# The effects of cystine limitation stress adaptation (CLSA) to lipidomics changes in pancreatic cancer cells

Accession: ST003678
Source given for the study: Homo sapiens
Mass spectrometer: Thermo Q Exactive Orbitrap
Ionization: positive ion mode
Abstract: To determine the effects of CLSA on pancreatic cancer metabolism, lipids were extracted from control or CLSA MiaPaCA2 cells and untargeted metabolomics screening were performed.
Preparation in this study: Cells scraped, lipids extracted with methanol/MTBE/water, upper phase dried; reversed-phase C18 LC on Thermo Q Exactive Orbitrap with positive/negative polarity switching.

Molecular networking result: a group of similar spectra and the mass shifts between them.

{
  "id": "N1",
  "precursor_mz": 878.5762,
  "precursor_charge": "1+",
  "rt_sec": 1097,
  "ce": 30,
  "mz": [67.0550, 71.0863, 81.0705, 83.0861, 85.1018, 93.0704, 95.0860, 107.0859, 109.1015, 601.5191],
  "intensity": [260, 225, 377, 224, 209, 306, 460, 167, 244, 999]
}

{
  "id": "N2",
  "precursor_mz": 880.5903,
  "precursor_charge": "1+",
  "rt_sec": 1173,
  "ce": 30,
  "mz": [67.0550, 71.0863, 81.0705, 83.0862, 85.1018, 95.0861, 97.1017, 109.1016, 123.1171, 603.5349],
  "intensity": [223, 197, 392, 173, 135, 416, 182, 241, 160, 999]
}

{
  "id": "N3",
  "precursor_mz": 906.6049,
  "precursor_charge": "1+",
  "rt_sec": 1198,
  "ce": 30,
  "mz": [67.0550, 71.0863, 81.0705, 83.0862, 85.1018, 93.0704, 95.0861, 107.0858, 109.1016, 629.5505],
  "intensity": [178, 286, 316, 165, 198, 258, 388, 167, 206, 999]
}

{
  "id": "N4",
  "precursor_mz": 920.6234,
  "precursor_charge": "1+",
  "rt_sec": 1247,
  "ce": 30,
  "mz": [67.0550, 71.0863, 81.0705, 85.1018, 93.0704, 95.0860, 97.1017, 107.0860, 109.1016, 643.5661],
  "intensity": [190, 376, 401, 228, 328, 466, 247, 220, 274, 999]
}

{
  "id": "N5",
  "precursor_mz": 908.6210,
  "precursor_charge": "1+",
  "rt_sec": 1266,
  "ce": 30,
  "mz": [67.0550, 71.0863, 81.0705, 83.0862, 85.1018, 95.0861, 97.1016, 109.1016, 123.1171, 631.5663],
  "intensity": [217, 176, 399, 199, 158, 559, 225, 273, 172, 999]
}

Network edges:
N3 to N4: +14.0184, +CH2
N2 to N4: +40.0330, +C3H4
N5 to N4: +12.0023, +C
N1 to N3: +28.0287, +C2H4

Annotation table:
N4: Fragments are those of a phosphatidylinositol. Mass fits PI 39:3, C48H87O13P, as [M+NH4]+.
N3: Level 3: PI 38:3 | C47H85O13P | [M+NH4]+.
N2: Level 3: PI 36:2 | C45H83O13P | [M+NH4]+. Sum composition; the individual chains are not resolved.
N5: Lipid: PI 38:2 (C47H87O13P, [M+NH4]+).
N1: Fragments are those of a phosphatidylinositol. Mass fits PI 36:3, C45H81O13P, as [M+NH4]+.
